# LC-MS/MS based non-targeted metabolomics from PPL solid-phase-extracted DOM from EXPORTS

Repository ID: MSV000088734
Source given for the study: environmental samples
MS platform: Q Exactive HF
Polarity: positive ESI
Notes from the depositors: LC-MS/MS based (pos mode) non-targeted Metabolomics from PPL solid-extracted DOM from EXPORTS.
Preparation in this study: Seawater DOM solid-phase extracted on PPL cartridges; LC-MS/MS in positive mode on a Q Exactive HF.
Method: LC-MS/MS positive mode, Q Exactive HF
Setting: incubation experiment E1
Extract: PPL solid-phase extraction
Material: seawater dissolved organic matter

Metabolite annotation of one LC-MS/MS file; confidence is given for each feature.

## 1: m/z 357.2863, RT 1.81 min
over 20% | 114.092 [C6H12NO+] / 357.287 [C18H37N4O3+ (precursor)] / 227.176 [C12H23N2O2+ (loss of C6H14N2O)] / 244.202 [C12H26N3O2+ (loss of C6H11NO)] / 340.260 [C18H34N3O3+ (loss of NH3)]
5 to 20% | 131.118 [C6H15N2O+] / 96.081 [C6H10N+] / 209.165 [C12H21N2O+ (loss of C6H16N2O2)] / 74.097 [C4H12N+] / 322.250 [C18H32N3O2+ (loss of H2O + NH3)] / 113.108 [C6H13N2+] / 339.118 / 226.192 [C12H24N3O+ (loss of C6H13NO2)] / 159.080 [C11H11O+ (loss of C7H26N4O2)] / 339.278 / 69.070 [C5H9+]
up to 5% | 283.097 / 205.087
-> Likely formula C18H36N4O3 ([M+H]+, ion C18H37N4O3+).
Chance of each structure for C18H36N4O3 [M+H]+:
21% NCCCCCC(=O)NCCCCCC(=O)NCCCCCC(N)=O (in silico)
79% something else

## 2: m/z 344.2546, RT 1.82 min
over 20% | 344.254 [C17H34N3O4+ (precursor)] / 214.144 [C11H20NO3+ (loss of C6H14N2O)] / 100.076 [C5H10NO+] / 231.170 [C11H23N2O3+ (loss of C6H11NO)] / 114.092 [C6H12NO+] / 327.228
5 to 20% | 118.087 [C5H12NO2+] / 227.175 [C12H23N2O2+ (loss of C5H11NO2)] / 96.081 [C6H10N+] / 326.244 / 101.060 [C5H9O2+] / 213.160 [C11H21N2O2+ (loss of C6H13NO2)] / 209.165 [C12H21N2O+ (loss of C5H13NO3)] / 113.108 [C6H13N2+] / 69.071 [C5H9+]
up to 5% | 308.233 [C17H30N3O2+ (loss of 2 H2O)] / 79.055 [C6H7+] / 195.149 [C11H19N2O+ (loss of C6H15NO3)]
-> Likely formula C17H33N3O4 ([M+H]+, ion C17H34N3O4+).
Chance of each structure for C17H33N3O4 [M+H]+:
15% NCCCCCC(=O)NCCCCCC(=O)NCCCCC(=O)O (in silico)
85% something else

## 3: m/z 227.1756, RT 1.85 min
over 20% | 227.175 [C12H23N2O2+ (precursor)] / 96.081 [C6H10N+ (loss of C6H13NO2)] / 114.092 [C6H12NO+ (loss of C6H11NO)] / 209.165 [C12H21N2O+ (loss of H2O)]
5 to 20% | 69.071 [C5H9+ (loss of C7H14N2O2)] / 113.108 [C6H13N2+ (loss of C6H10O2)]
up to 5% | 79.055 [C6H7+ (loss of C6H16N2O2)] / 97.065 [C6H9O+ (loss of C6H14N2O)] / 115.076 [C6H11O2+ (loss of C6H12N2)]
-> Composition C12H23N2O2+; not identified further.

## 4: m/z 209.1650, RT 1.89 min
over 20% | 96.081 [C6H10N+ (loss of C6H11NO)] / 209.165 [C12H21N2O+ (precursor)] / 113.108 [C6H13N2+ (loss of C6H8O)]
5 to 20% | 69.071 [C5H9+ (loss of C7H12N2O)]
up to 5% | 79.055 [C6H7+ (loss of C6H14N2O)]
-> Composition C12H21N2O+; not identified further.

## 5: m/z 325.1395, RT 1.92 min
over 20% | 136.076 [C8H10NO+ (loss of C7H11NO5)] / 325.139 [C15H21N2O6+ (precursor)] / 153.102 [C8H13N2O+ (loss of C7H8O5)] / 278.139 / 307.128 / 155.070 [C8H11O3+ (loss of C7H10N2O3)] / 218.118 [C13H16NO2+ (loss of C2H5NO4)]
5 to 20% | 124.076 [C7H10NO+] / 190.122 / 173.096 [C12H13O+ (loss of C3H8N2O5)] / 250.144 [C14H20NO3+ (loss of CHNO3)] / 279.133 / 279.094 / 237.088 [C11H13N2O4+ (loss of C4H8O2)] / 307.089 / 289.117 / 175.076 [C11H11O2+ (loss of C4H10N2O4)] / 189.091
-> Composition C15H21N2O6+; not identified further.

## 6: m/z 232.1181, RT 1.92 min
over 20% | 100.076 [C5H10NO+ (loss of C5H8O4)] / 196.097 [C10H14NO3+ (loss of 2 H2O)]
5 to 20% | 86.061 [C4H8NO+ (loss of C6H10O4)] / 168.103 [C9H14NO2+ (loss of CH2O2 + H2O)] / 154.086 [C8H12NO2+ (loss of C2H6O3)] / 82.066 [C5H8N+ (loss of C5H10O5)] / 114.055 [C5H8NO2+ (loss of C5H10O3)] / 186.113 [C9H16NO3+ (loss of CH2O2)] / 101.060 [C5H9O2+ (loss of C5H9NO3)] / 87.045 [C4H7O2+ (loss of C6H11NO3)] / 220.258
up to 5% | 174.128 / 126.055 [C6H8NO2+ (loss of C4H10O3)]
-> Likely formula C10H17NO5 ([M+H]+, ion C10H18NO5+).

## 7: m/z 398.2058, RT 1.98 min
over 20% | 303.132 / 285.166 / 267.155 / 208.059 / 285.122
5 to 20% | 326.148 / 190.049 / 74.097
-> No confident match or formula.

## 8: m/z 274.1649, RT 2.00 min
over 20% | 85.065 [C5H9O+ (loss of C8H15NO4)] / 114.092 [C6H12NO+ (loss of C7H12O4)] / 96.081 [C6H10N+ (loss of C7H14O5)] / 224.129 [C12H18NO3+ (loss of CH6O2)] / 101.060 [C5H9O2+ (loss of C8H15NO3)]
5 to 20% | 242.139 / 69.070 [C5H9+] / 55.055 [C4H7+] / 115.075 [C6H11O2+ (loss of C7H13NO3)] / 100.076 [C5H10NO+ (loss of C8H14O4)] / 192.102 [C11H14NO2+ (loss of C2H10O3)] / 140.070 [C7H10NO2+ (loss of C6H14O3)] / 111.044 [C6H7O2+ (loss of C7H17NO3)] / 132.102 [C6H14NO2+ (loss of C7H10O3)] / 182.117 / 196.133 [C11H18NO2+ (loss of C2H6O3)] / 210.113 [C11H16NO3+ (loss of C2H8O2)] / 164.108 [C10H14NO+ (loss of C3H10O4)]
-> Likely formula C13H23NO5 ([M+H]+, ion C13H24NO5+).
Chance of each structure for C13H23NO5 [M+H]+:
22% 6-[(6-methoxy-6-oxohexyl)amino]-6-oxohexanoic acid, COC(=O)CCCCCNC(=O)CCCCC(=O)O
12% O=C(O)CCCCCNC(=O)CCCCCC(=O)O (in silico)
66% something else

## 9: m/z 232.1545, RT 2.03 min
over 20% | 114.092 [C6H12NO+ (loss of C5H10O3)] / 101.060 [C5H9O2+ (loss of C6H13NO2)]
5 to 20% | 132.102 [C6H14NO2+ (loss of C5H8O2)] / 186.128 / 79.055 [C6H7+ (loss of C5H15NO4)] / 55.055 [C4H7+ (loss of C7H15NO4)] / 115.076 [C6H11O2+ (loss of C5H11NO2)] / 96.081 [C6H10N+ (loss of C5H12O4)] / 69.071 [C5H9+ (loss of C6H13NO4)] / 97.065 [C6H9O+ (loss of C5H13NO3)] / 83.050 [C5H7O+ (loss of C6H15NO3)]
up to 5% | 98.060 [C5H8NO+ (loss of C6H14O3)] / 140.071
-> Composition C11H22NO4+; not identified further.

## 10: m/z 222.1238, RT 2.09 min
over 20% | 222.123 [C11H16N3O2+ (precursor)] / 180.102 [C10H14NO2+ (loss of CH2N2)]
5 to 20% | 204.102 / 178.087 [C10H12NO2+ (loss of CH4N2)] / 218.210 / 176.107 / 149.084 [C9H11NO+•] / 165.079 [C9H11NO2+•] / 176.071 [C10H10NO2+ (loss of CH6N2)] / 205.098 [C11H13N2O2+ (loss of NH3)] / 206.092 [C10H12N3O2+ (loss of CH4)] / 148.112 [C10H14N+ (loss of CH2N2O2)] / 207.100 [C10H13N3O2+•] / 191.081 [C10H11N2O2+ (loss of CH5N)] / 204.139 / 194.083 / 204.065 / 190.123
-> Likely formula C11H15N3O2 ([M+H]+, ion C11H16N3O2+).
Chance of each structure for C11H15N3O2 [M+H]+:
43% 7,8-dimethoxy-4,5-dihydro-1H-1,3-benzodiazepin-2-amine, COc1cc2c(cc1OC)NC(N)=NCC2
12% 5-(3,4-dimethoxyphenyl)-4,5-dihydro-1H-imidazol-2-amine, COc1ccc(C2CN=C(N)N2)cc1OC
3% 6,7-dimethoxy-N-methyl-3,4-dihydro-1H-quinazolin-2-imine, CN=C1NCc2cc(OC)c(OC)cc2N1
42% something else

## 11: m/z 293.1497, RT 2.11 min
over 20% | 293.150 [C15H21N2O4+ (precursor)] / 275.139 [C15H19N2O3+ (loss of H2O)]
5 to 20% | 206.118 [C12H16NO2+ (loss of C3H5NO2)] / 247.106 / 275.101 / 247.141 / 187.076 [C12H11O2+ (loss of C3H10N2O2)] / 159.081 [C11H11O+ (loss of C4H10N2O3)] / 204.102 [C12H14NO2+ (loss of C3H7NO2)] / 265.155 [C14H21N2O3+ (loss of CO)] / 131.086 [C10H11+ (loss of C5H10N2O4)] / 147.081 [C10H11O+ (loss of C5H10N2O3)] / 105.070 [C8H9+ (loss of C7H12N2O4)] / 133.102 [C10H13+ (loss of C5H8N2O4)] / 201.091 [C13H13O2+ (loss of C2H8N2O2)] / 173.097 [C12H13O+ (loss of C3H8N2O3)] / 229.086 [C14H13O3+ (loss of CH8N2O)] / 145.102 [C11H13+ (loss of C4H8N2O4)]
-> Composition C15H21N2O4+; not identified further.
Chance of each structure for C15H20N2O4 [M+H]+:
28% Epiderstatin, CC1CC(C)C(O)=NC1=CC(=O)CC1CC(=O)N=C(O)C1
72% something else

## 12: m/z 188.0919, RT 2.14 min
over 20% | 128.071 [C6H10NO2+ (loss of C2H4O2)] / 146.081 [C6H12NO3+ (loss of C2H2O)] / 114.055 [C5H8NO2+ (loss of C3H6O2)] / 156.066 [C7H10NO3+ (loss of CH4O)] / 86.061 [C4H8NO+ (loss of C4H6O3)] / 167.056 / 96.045 [C5H6NO+ (loss of C3H8O3)]
5 to 20% | 129.055 [C6H9O3+ (loss of C2H5NO)] / 84.045 [C4H6NO+ (loss of C4H8O3)] / 188.092 [C8H14NO4+ (precursor)] / 149.045
up to 5% | 82.029 [C4H4NO+ (loss of C4H10O3)] / 98.060 [C5H8NO+ (loss of C3H6O3)]
-> Composition C8H14NO4+; not identified further. Class: Organooxygen compounds.

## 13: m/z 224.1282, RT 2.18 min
over 20% | 96.081 [C6H10N+ (loss of C6H8O3)] / 206.118 [C12H16NO2+ (loss of H2O)] / 114.092 [C6H12NO+ (loss of C6H6O2)] / 178.123 [C11H16NO+ (loss of CH2O2)] / 224.129 [C12H18NO3+ (precursor)]
5 to 20% | 110.060 [C6H8NO+ (loss of C6H10O2)] / 69.071 [C5H9+ (loss of C7H9NO3)] / 95.050 [C6H7O+ (loss of C6H11NO2)] / 160.112 [C11H14N+ (loss of CH2O2 + H2O)] / 180.139 [C11H18NO+ (loss of CO2)]
up to 5% | 122.061 [C7H8NO+ (loss of C5H10O2)] / 111.044 [C6H7O2+ (loss of C6H11NO)] / 79.055 [C6H7+ (loss of C6H11NO3)]
-> Composition C12H18NO3+; not identified further.

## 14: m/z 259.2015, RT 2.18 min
over 20% | 114.092 [C6H12NO+ (loss of C7H15NO2)] / 242.175 [C13H24NO3+ (loss of NH3)] / 146.118 [C7H16NO2+ (loss of C6H11NO)]
5 to 20% | 259.201 [C13H27N2O3+ (precursor)] / 69.071 [C5H9+ (loss of C8H18N2O3)] / 96.081 [C6H10N+ (loss of C7H17NO3)] / 129.091 [C7H13O2+ (loss of C6H14N2O)]
up to 5% | 97.065 [C6H9O+ (loss of C7H18N2O2)]
-> Likely formula C13H26N2O3 ([M+H]+, ion C13H27N2O3+). Class: Fatty Acyls.
Chance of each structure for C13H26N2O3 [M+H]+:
14% methyl 6-(6-aminohexanoylamino)hexanoate, COC(=O)CCCCCNC(=O)CCCCCN (in silico)
86% something else

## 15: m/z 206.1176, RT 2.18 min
over 20% | 206.118 [C12H16NO2+ (precursor)] / 96.081 [C6H10N+ (loss of C6H6O2)] / 178.123 [C11H16NO+ (loss of CO)]
5 to 20% | 69.071 [C5H9+ (loss of C7H7NO2)] / 100.113
up to 5% | 116.053 / 188.108 [C12H14NO+ (loss of H2O)] / 95.050 [C6H7O+ (loss of C6H9NO)] / 178.086 [C10H12NO2+ (loss of C2H4)]
-> Composition C12H16NO2+; not identified further. Co-elutes with 13, which gives this ion as a fragment: possibly formed in the source.

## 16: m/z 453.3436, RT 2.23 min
over 20% | 227.176 [C12H23N2O2+] / 100.113 [C6H14N+] / 209.165 [C12H21N2O+]
-> Composition C24H45N4O4+; not identified further.

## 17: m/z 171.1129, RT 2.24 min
over 20% | 171.113 [C8H15N2O2+ (precursor)]
5 to 20% | 89.072 [C3H9N2O+ (loss of C5H6O)] / 72.045 [C3H6NO+ (loss of C5H9NO)] / 126.092 [C7H12NO+ (loss of CH3NO)]
up to 5% | 83.086 [C6H11+ (loss of C2H4N2O2)] / 108.081 [C7H10N+ (loss of CH5NO2)] / 111.044 [C6H7O2+ (loss of C2H8N2)] / 156.090 / 125.060 [C7H9O2+ (loss of CH6N2)] / 81.070 [C6H9+ (loss of C2H6N2O2)] / 154.110 / 109.089 / 79.055 [C6H7+ (loss of C2H8N2O2)] / 135.044 / 153.055 / 55.055 [C4H7+ (loss of C4H8N2O2)] / 97.065 [C6H9O+ (loss of C2H6N2O)] / 113.071 [C5H9N2O+ (loss of C3H6O)]
-> Composition C8H15N2O2+; not identified further.

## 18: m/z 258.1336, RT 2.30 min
over 20% | 240.123 [C12H18NO4+ (loss of H2O)] / 112.076 [C6H10NO+ (loss of C6H10O4)] / 222.113 [C12H16NO3+ (loss of 2 H2O)] / 212.128 [C11H18NO3+ (loss of CH2O2)] / 111.044 [C6H7O2+ (loss of C6H13NO3)] / 95.050 [C6H7O+ (loss of C6H13NO4)] / 113.060 [C6H9O2+ (loss of C6H11NO3)] / 71.050 [C4H7O+ (loss of C8H13NO4)] / 130.086 [C6H12NO2+ (loss of C6H8O3)] / 194.118 [C11H16NO2+ (loss of CH2O2 + H2O)] / 128.071 [C6H10NO2+ (loss of C6H10O3)] / 140.071 [C7H10NO2+ (loss of C5H10O3)]
5 to 20% | 100.076 [C5H10NO+ (loss of C7H10O4)] / 101.060 [C5H9O2+ (loss of C7H11NO3)] / 204.102 [C12H14NO2+ (loss of 3 H2O)] / 67.055 [C5H7+ (loss of C7H13NO5)] / 129.055 [C6H9O3+ (loss of C6H11NO2)] / 58.066 [C3H8N+]
-> Composition C12H20NO5+; not identified further.

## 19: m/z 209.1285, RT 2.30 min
over 20% | 192.102 [C11H14NO2+ (loss of NH3)] / 69.071 [C5H9+ (loss of C6H8N2O2)] / 96.045 [C5H6NO+ (loss of C6H11NO)]
5 to 20% | 164.107 [C10H14NO+ (loss of CH3NO)] / 209.129 [C11H17N2O2+ (precursor)] / 96.081 [C6H10N+ (loss of C5H7NO2)] / 114.092 [C6H12NO+ (loss of C5H5NO)]
-> Composition C11H17N2O2+; not identified further.

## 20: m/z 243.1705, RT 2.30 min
over 20% | 198.149 [C11H20NO2+ (loss of CH3NO)] / 226.144 [C12H20NO3+ (loss of NH3)] / 98.097 [C6H12N+ (loss of C6H11NO3)] / 116.107 [C6H14NO+ (loss of C6H9NO2)]
5 to 20% | 81.070 [C6H9+ (loss of C6H14N2O3)] / 128.071 [C6H10NO2+ (loss of C6H13NO)] / 99.081 [C6H11O+ (loss of C6H12N2O2)] / 100.076 [C5H10NO+ (loss of C7H13NO2)] / 111.044 [C6H7O2+ (loss of C6H16N2O)] / 114.092 [C6H12NO+ (loss of C6H11NO2)]
-> Composition C12H23N2O3+; not identified further.

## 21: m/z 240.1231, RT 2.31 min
over 20% | 112.076 [C6H10NO+ (loss of C6H8O3)] / 240.122 [C12H18NO4+ (precursor)] / 111.044 [C6H7O2+ (loss of C6H11NO2)] / 95.050 [C6H7O+ (loss of C6H11NO3)] / 71.050 [C4H7O+ (loss of C8H11NO3)] / 212.128 [C11H18NO3+ (loss of CO)] / 222.112 [C12H16NO3+ (loss of H2O)] / 194.118 [C11H16NO2+ (loss of CH2O2)] / 140.071 [C7H10NO2+ (loss of C5H8O2)] / 67.055 [C5H7+ (loss of C7H11NO4)]
5 to 20% | 113.060 [C6H9O2+ (loss of C6H9NO2)] / 128.071 [C6H10NO2+ (loss of C6H8O2)] / 100.076 [C5H10NO+ (loss of C7H8O3)] / 114.092 [C6H12NO+ (loss of C6H6O3)] / 94.066 [C6H8N+ (loss of C6H10O4)] / 69.071 [C5H9+ (loss of C7H9NO4)] / 130.087 [C6H12NO2+ (loss of C6H6O2)] / 204.102 [C12H14NO2+ (loss of 2 H2O)]
-> Composition C12H18NO4+; not identified further.

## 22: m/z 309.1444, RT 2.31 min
over 20% | 309.144 [C15H21N2O5+ (precursor)] / 265.155 [C14H21N2O3+ (loss of CO2)] / 247.144 [C14H19N2O2+ (loss of CH2O3)] / 291.133 / 202.123 [C13H16NO+ (loss of C2H5NO4)] / 230.118 [C14H16NO2+ (loss of CH5NO3)] / 263.138 / 291.096 / 160.075 / 248.128 [C14H18NO3+ (loss of CH3NO2)] / 162.091 [C10H12NO+ (loss of C5H9NO4)]
5 to 20% | 74.097 [C4H12N+] / 217.085 / 218.118 [C13H16NO2+ (loss of C2H5NO3)] / 175.076 [C11H11O2+ (loss of C4H10N2O3)] / 263.100 / 177.102 [C10H13N2O+ (loss of C5H8O4)] / 189.090
-> Composition C15H21N2O5+; not identified further.

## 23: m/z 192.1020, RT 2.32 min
over 20% | 69.071 [C5H9+ (loss of C6H5NO2)] / 192.102 [C11H14NO2+ (precursor)] / 96.045 [C5H6NO+ (loss of C6H8O)] / 164.107 [C10H14NO+ (loss of CO)]
-> Composition C11H14NO2+; not identified further.

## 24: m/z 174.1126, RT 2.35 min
over 20% | 58.066 [C3H8N+ (loss of C5H8O3)] / 104.071 [C4H10NO2+ (loss of C4H6O)]
5 to 20% | 71.050 [C4H7O+ (loss of C4H9NO2)] / 132.081
up to 5% | 128.107 [C7H14NO+ (loss of CH2O2)]
-> Likely formula C8H15NO3 ([M+H]+, ion C8H16NO3+). Class: Carboxylic acids and derivatives.

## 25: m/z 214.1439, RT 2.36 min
over 20% | 86.097 [C5H12N+ (loss of C6H8O3)] / 214.144 [C11H20NO3+ (precursor)] / 196.133 [C11H18NO2+ (loss of H2O)] / 186.149 [C10H20NO2+ (loss of CO)] / 69.071 [C5H9+ (loss of C6H11NO3)] / 168.138 [C10H18NO+ (loss of CH2O2)] / 141.001 / 111.044 [C6H7O2+ (loss of C5H13NO)]
5 to 20% | 128.071 [C6H10NO2+ (loss of C5H10O)] / 114.092 [C6H12NO+ (loss of C5H8O2)] / 158.027 / 100.076 [C5H10NO+ (loss of C6H10O2)] / 140.071 [C7H10NO2+ (loss of C4H10O)] / 112.076 [C6H10NO+ (loss of C5H10O2)] / 87.081 [C5H11O+ (loss of C6H9NO2)] / 95.050 [C6H7O+ (loss of C5H13NO2)] / 70.066 [C4H8N+ (loss of C7H12O3)] / 96.081 [C6H10N+ (loss of C5H10O3)]
-> Composition C11H20NO3+; not identified further.

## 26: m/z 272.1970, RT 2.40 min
over 20% | 128.107 [C7H14NO+ (loss of C6H12N2O2)] / 83.086 [C6H11+ (loss of C7H15N3O3)] / 255.170
5 to 20% | 145.134 [C7H17N2O+ (loss of C6H9NO2)] / 227.176 [C12H23N2O2+ (loss of CH3NO)] / 55.055 [C4H7+] / 128.071 [C6H10NO2+ (loss of C7H16N2O)] / 100.076 [C5H10NO+ (loss of C8H16N2O2)] / 100.112 [C6H14N+ (loss of C7H12N2O3)] / 272.199 [C13H26N3O3+ (precursor)] / 58.029 [C2H4NO+] / 111.044 [C6H7O2+ (loss of C7H19N3O)]
-> Composition C13H26N3O3+; not identified further.

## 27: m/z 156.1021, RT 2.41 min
over 20% | 83.086 [C6H11+ (loss of C2H3NO2)] / 111.081 [C7H11O+ (loss of CH3NO)] / 156.102 [C8H14NO2+ (precursor)] / 69.071 [C5H9+ (loss of C3H5NO2)] / 110.097 [C7H12N+ (loss of CH2O2)] / 139.076 [C8H11O2+ (loss of NH3)] / 93.070 [C7H9+ (loss of CH5NO2)] / 138.091 [C8H12NO+ (loss of H2O)] / 55.055 [C4H7+ (loss of C4H7NO2)] / 95.086 [C7H11+ (loss of CH3NO2)] / 86.097 [C5H12N+ (loss of C3H2O2)] / 128.107 [C7H14NO+ (loss of CO)]
5 to 20% | 55.019 [C3H3O+ (loss of C5H11NO)] / 67.055 [C5H7+ (loss of C3H7NO2)] / 121.065 [C8H9O+ (loss of H2O + NH3)] / 97.065 [C6H9O+ (loss of C2H5NO)] / 100.113 [C6H14N+ (loss of C2O2)] / 85.102 [C6H13+ (loss of C2HNO2)]
-> Composition C8H14NO2+; not identified further.

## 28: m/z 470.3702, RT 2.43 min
over 20% | 470.370 [C24H48N5O4+ (precursor)] / 114.092 [C6H12NO+] / 227.175 [C12H23N2O2+] / 357.286
5 to 20% | 209.165 [C12H21N2O+] / 244.202 [C12H26N3O2+] / 96.081 [C6H10N+] / 340.259 / 453.344 / 322.249 / 131.118 [C6H15N2O+] / 226.191 [C12H24N3O+] / 452.360 / 113.108 [C6H13N2+]
up to 5% | 339.275 / 228.159 / 69.071 [C5H9+]
-> Composition C24H48N5O4+; not identified further. Class: Carboxylic acids and derivatives.

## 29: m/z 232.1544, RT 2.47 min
over 20% | 114.092 [C6H12NO+ (loss of C5H10O3)] / 214.144 [C11H20NO3+ (loss of H2O)]
5 to 20% | 132.102 [C6H14NO2+ (loss of C5H8O2)] / 55.055 [C4H7+ (loss of C7H15NO4)] / 96.081 [C6H10N+ (loss of C5H12O4)]
up to 5% | 69.071 [C5H9+ (loss of C6H13NO4)] / 101.060 [C5H9O2+ (loss of C6H13NO2)]
-> Composition C11H22NO4+; not identified further.
